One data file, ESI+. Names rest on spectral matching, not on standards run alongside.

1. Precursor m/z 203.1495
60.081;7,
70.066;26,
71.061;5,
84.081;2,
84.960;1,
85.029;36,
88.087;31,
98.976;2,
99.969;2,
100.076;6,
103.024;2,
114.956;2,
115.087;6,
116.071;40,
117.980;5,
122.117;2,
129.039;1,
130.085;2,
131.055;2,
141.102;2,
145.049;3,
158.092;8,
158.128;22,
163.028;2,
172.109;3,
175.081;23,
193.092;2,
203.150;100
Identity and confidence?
Likely formula C8H18N4O2 ([M+H]+, ion C8H19N4O2+). Likely class: Carboxylic acids and derivatives. Confidence 0.75. It comes off at 73 s.
Annotated peaks: 203.150 precursor; 172.109 C7H14N3O2+ loss of CH5N; 158.128 C7H16N3O+ loss of CH3NO; 158.092 C6H12N3O2+ loss of C2H7N; 141.102 C7H13N2O+ loss of CH6N2O; 116.071 C5H10NO2+ loss of C3H9N3; 115.087 C5H11N2O+ loss of C3H8N2O; 100.076 C5H10NO+; 88.087 C3H10N3+; 85.029 C4H5O2+; 84.081 C5H10N+; 71.061 C3H7N2+; 70.066 C4H8N+; 60.081 C3H10N+
Candidates for C8H18N4O2 [M+H]+, with the chance of each: Symmetric dimethylarginine, CN=C(NC)NCCCC(N)C(=O)O, p=0.20; none of these, p=0.80

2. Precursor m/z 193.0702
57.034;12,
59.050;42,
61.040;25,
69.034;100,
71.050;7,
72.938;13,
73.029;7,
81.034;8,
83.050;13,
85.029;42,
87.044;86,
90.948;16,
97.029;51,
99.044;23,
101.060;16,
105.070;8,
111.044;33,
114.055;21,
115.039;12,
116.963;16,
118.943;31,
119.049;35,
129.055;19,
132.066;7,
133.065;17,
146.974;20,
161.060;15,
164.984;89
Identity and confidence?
Likely formula C7H12O6 ([M+H]+, ion C7H13O6+). Confidence 0.94. It comes off at 103 s.
Annotated peaks: 129.055 C6H9O3+ loss of CH2O2 + H2O; 115.039 C5H7O3+ loss of C2H6O3; 111.044 C6H7O2+ loss of CH6O4; 101.060 C5H9O2+ loss of C2H4O4; 99.044 C5H7O2+ loss of C2H6O4; 97.029 C5H5O2+ loss of C2H8O4; 87.044 C4H7O2+; 85.029 C4H5O2+; 83.050 C5H7O+; 81.034 C5H5O+; 73.029 C3H5O2+; 71.050 C4H7O+; 69.034 C4H5O+; 59.050 C3H7O+; 57.034 C3H5O+

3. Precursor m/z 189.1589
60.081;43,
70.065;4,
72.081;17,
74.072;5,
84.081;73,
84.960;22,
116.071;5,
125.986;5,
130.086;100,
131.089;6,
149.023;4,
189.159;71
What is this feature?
C9H20N2O2, seen as [M+H]+. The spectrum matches Nepsilon,nepsilon,nepsilon-trimethyllysine, C(CCCC(N)C(=O)[O-])[N+](C)(C)C (MSI level 2). (Carboxylic acids and derivatives). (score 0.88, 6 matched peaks). It comes off at 77 s.
Annotated peaks: 189.159 precursor; 130.086 C6H12NO2+ loss of C3H9N; 84.081 C5H10N+; 60.081 C3H10N+ protonated trimethylamine

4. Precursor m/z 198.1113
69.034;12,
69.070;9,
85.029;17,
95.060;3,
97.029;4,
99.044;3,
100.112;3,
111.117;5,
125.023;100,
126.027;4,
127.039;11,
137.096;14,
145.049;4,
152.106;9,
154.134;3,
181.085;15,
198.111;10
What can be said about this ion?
Ion formula probably C10H16NO3+. Confidence 0.86. It comes off at 99 s.
Annotated peaks: 198.111 precursor; 181.085 C10H13O3+ loss of NH3; 152.106 C9H14NO+ loss of CH2O2; 137.096 C9H13O+ loss of CH3NO2; 127.039 C6H7O3+ loss of C4H9N; 125.023 C6H5O3+ loss of C4H11N; 111.117 C8H15+ loss of C2HNO3; 97.029 C5H5O2+; 85.029 C4H5O2+; 69.070 C5H9+; 69.034 C4H5O+

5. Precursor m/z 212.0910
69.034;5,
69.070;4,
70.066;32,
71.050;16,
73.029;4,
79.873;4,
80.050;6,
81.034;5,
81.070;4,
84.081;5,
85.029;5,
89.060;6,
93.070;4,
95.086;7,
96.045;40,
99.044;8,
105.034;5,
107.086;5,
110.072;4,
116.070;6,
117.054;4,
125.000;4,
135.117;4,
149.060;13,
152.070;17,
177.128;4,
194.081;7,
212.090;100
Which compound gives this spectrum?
Unknown. It comes off at 84 s.

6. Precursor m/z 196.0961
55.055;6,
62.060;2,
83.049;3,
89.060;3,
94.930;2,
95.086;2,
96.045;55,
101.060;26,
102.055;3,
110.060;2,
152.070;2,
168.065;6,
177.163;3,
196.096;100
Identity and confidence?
Ion formula C10H14NO3+; adduct and structure open. Confidence 0.99. It comes off at 80 s.
Annotated peaks: 196.096 precursor; 168.065 C8H10NO3+ loss of C2H4; 110.060 C6H8NO+ loss of C4H6O2; 102.055 C4H8NO2+ loss of C6H6O; 101.060 C5H9O2+ loss of C5H5NO; 96.045 C5H6NO+; 89.060 C4H9O2+; 83.049 C5H7O+; 55.055 C4H7+
Candidates for C10H13NO3 [M+H]+, with the chance of each: 5-(4-oxo-1-pyridinyl)pentanoic acid, O=C(O)CCCCn1ccc(=O)cc1, p=0.14; O=C([O-])CCCC[n+]1cccc(O)c1 (in silico), p=0.03; none of these, p=0.83

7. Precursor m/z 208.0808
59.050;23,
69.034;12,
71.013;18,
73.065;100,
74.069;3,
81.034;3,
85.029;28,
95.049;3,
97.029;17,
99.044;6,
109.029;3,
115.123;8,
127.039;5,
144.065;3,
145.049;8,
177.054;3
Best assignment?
Ion formula C7H14NO6+; adduct and structure open. Confidence 1.00. It comes off at 111 s.
Annotated peaks: 145.049 C6H9O4+ loss of CH5NO2; 127.039 C6H7O3+ loss of CH7NO3; 99.044 C5H7O2+; 97.029 C5H5O2+; 85.029 C4H5O2+; 73.065 C4H9O+; 71.013 C3H3O2+; 69.034 C4H5O+; 59.050 C3H7O+

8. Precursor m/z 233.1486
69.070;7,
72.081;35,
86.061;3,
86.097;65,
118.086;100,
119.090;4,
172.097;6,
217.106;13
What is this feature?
Likely formula C10H20N2O4 ([M+H]+, ion C10H21N2O4+). Likely class: Carboxylic acids and derivatives. Confidence 0.91. It comes off at 85 s.
Annotated peaks: 172.097 C8H14NO3+ loss of C2H7NO; 118.086 C5H12NO2+; 86.097 C5H12N+; 72.081 C4H10N+; 69.070 C5H9+

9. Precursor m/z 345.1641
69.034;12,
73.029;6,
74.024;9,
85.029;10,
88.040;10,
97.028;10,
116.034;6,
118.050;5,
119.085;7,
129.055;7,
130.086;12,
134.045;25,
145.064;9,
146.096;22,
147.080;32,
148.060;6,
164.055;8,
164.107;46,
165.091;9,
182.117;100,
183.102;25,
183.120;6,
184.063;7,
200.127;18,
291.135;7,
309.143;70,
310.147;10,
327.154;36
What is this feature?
Ion formula C15H25N2O7+; adduct and structure open. Likely class: Carboxylic acids and derivatives. Confidence 0.99. It comes off at 101 s.
Annotated peaks: 327.154 C15H23N2O6+ loss of H2O; 309.143 C15H21N2O5+ loss of 2 H2O; 291.135 C15H19N2O4+ loss of 3 H2O; 200.127 C10H18NO3+; 183.102 C10H15O3+; 182.117 C10H16NO2+; 165.091 C10H13O2+; 164.107 C10H14NO+; 164.055 C5H10NO5+; 148.060 C5H10NO4+; 147.080 C10H11O+; 146.096 C10H12N+; 145.064 C10H9O+; 134.045 C4H8NO4+; 130.086 C6H12NO2+; 129.055 C6H9O3+; 119.085 C9H11+; 118.050 C4H8NO3+; 116.034 C4H6NO3+; 97.028 C5H5O2+; 88.040 C3H6NO2+; 85.029 C4H5O2+; 74.024 C2H4NO2+; 73.029 C3H5O2+; 69.034 C4H5O+

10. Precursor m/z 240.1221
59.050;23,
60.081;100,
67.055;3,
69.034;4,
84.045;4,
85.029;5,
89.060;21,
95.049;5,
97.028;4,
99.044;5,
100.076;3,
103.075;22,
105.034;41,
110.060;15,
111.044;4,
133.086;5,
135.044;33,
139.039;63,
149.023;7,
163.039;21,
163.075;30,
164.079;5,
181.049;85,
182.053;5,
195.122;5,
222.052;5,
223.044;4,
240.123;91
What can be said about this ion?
Ion formula C12H18NO4+; adduct and structure open. Likely class: Carboxylic acids and derivatives. Confidence 1.00. It comes off at 98 s.
Annotated peaks: 240.123 precursor; 181.049 C9H9O4+ loss of C3H9N; 163.075 C10H11O2+ loss of C2H7NO2; 163.039 C9H7O3+ loss of C3H11NO; 139.039 C7H7O3+; 135.044 C8H7O2+; 133.086 C6H13O3+; 111.044 C6H7O2+; 110.060 C6H8NO+; 105.034 C7H5O+; 103.075 C5H11O2+; 99.044 C5H7O2+; 95.049 C6H7O+; 89.060 C4H9O2+; 85.029 C4H5O2+; 84.045 C4H6NO+; 69.034 C4H5O+; 60.081 C3H10N+; 59.050 C3H7O+
Candidates for C12H17NO4 [M]+, with the chance of each: 3-(3,4-dihydroxyphenyl)-2-(trimethylazaniumyl)propanoate, C[N+](C)(C)C(Cc1ccc(O)c(O)c1)C(=O)[O-], p=0.40; none of these, p=0.60

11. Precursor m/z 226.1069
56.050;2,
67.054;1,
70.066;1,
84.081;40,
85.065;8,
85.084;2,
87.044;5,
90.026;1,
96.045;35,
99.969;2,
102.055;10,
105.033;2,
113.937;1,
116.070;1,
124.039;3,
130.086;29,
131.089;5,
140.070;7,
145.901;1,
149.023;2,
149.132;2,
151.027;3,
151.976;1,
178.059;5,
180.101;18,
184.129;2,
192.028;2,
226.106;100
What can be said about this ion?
Ion formula C11H16NO4+; adduct and structure open. Confidence 0.99. It comes off at 80 s.
Annotated peaks: 226.106 precursor; 180.101 C10H14NO2+ loss of CH2O2; 149.023 C8H5O3+ loss of C3H11NO; 140.070 C7H10NO2+ loss of C4H6O2; 130.086 C6H12NO2+ loss of C5H4O2; 124.039 C6H6NO2+; 105.033 C7H5O+; 102.055 C4H8NO2+; 96.045 C5H6NO+; 87.044 C4H7O2+; 85.065 C5H9O+; 84.081 C5H10N+

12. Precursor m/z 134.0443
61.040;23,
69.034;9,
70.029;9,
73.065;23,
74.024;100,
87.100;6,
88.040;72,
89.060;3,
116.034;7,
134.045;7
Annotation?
Ion formula C4H8NO4+; adduct and structure open. Likely class: Carboxylic acids and derivatives. Confidence 1.00. Co-elutes with scan 9, which gives this ion as a fragment: possibly formed in the source. It comes off at 98 s.
Annotated peaks: 134.045 precursor; 116.034 C4H6NO3+ loss of H2O; 88.040 C3H6NO2+ loss of CH2O2; 74.024 C2H4NO2+ loss of C2H4O2; 70.029 C3H4NO+ loss of CH2O2 + H2O

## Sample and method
The study covers: Bacteria, Fungi
Acquired on: Q Exactive Plus
Preparation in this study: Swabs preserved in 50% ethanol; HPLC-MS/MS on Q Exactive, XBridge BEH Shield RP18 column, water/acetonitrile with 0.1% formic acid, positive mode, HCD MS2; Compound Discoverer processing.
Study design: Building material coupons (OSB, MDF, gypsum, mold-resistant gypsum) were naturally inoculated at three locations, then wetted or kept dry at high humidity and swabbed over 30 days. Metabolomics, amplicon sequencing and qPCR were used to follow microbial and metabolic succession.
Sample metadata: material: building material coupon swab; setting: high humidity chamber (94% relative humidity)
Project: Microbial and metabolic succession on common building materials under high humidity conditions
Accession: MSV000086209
